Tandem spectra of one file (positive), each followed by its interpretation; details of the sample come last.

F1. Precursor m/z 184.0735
184.073/35.86 [C5H15NO4P+ (precursor)] 166.061/13.22 [C5H13NO3P+] 136.078/8.88 125.001/100.00 [C2H6O4P+] 119.047/13.62 107.052/7.39 104.105/12.68 [C5H14NO+] 98.984/83.40 [H4O4P+] 95.050/8.68 91.052/15.45
Annotation: The ion is C5H15NO4P+. Possibly formed in the source. RT = 0.3 min

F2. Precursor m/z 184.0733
184.073/31.88 [C5H15NO4P+ (precursor)] 147.045/21.89 136.075/76.46 125.000/73.93 [C2H6O4P+] 123.043/36.25 119.048/51.56 107.048/26.61 98.983/100.00 [H4O4P+] 95.048/28.91 91.054/54.88
Annotation: The ion is C5H15NO4P+. Possibly formed in the source. RT = 0.4 min

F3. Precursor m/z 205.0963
170.060/18.52 [C11H8NO+] 146.059/93.07 [C9H8NO+] 144.079/36.89 143.072/36.50 142.065/20.36 [C10H8N+] 132.079/25.59 [C9H10N+ from *Cc1c[nH]c2ccccc12] 130.064/24.04 [C9H8N+ indolylmethyl (quinolinium)] 118.065/100.00 [C8H8N+ from *c1c[nH]c2ccccc12] 117.056/20.46 115.054/42.11 [C9H7+]
Annotation: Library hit: Tryptophan; C11H12N2O2; [M+H]+; c12ccccc1[nH]cc2CC(N)C(=O)O. Regioisomers cannot be ruled out by MS2. RT = 1.0 min

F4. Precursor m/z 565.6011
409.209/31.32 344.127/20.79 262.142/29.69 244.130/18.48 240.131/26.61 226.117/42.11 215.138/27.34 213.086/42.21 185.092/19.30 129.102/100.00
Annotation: Unassigned. RT = 3.9 min

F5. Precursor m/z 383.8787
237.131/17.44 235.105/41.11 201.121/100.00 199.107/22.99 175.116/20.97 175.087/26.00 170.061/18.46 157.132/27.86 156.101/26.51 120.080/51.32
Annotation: Unassigned. RT = 3.9 min

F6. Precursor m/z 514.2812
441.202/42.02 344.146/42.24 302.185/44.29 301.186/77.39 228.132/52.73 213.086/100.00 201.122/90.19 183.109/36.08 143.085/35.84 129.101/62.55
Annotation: Not annotated. RT = 4.6 min

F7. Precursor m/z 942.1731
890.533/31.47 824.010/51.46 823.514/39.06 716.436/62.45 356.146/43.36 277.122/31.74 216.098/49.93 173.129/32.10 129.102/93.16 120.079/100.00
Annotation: Unassigned. RT = 6.9 min

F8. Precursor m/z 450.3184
415.304/36.33 414.299/100.00 [C26H40NO3+] 339.265/74.32 [C24H35O+] 321.256/60.16 [C24H33+] 225.158/25.00 213.161/34.79 211.146/41.21 [C16H19+] 187.144/27.37 149.134/36.99 145.101/27.71 [C11H13+]
Annotation: glycodeoxycholic acid, CC(CCC(=O)NCC(=O)O)C1CCC2C3CCC4CC(O)CCC4(C)C3CC(O)C12C or a close isomer (C26H43NO5, [M+H]+). RT = 7.1 min.
Candidates for C26H43NO5 [M+H]+, with the chance of each: glycodeoxycholic acid, CC(CCC(=O)NCC(=O)O)C1CCC2C3CCC4CC(O)CCC4(C)C3CC(O)C12C 0.36 | Glycoursodeoxycholic acid, CC(CCC(=O)NCC(=O)O)C1CCC2C3C(O)CC4CC(O)CCC4(C)C3CCC12C 0.11 | Glycohyodeoxycholic acid, CC(CCC(=O)NCC(=O)O)C1CCC2C3CC(O)C4CC(O)CCC4(C)C3CCC12C 0.05 | something else 0.48

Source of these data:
Organism: Homo sapiens
Acquired on: maXis
This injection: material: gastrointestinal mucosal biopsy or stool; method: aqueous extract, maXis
Study: Human dataset
Repository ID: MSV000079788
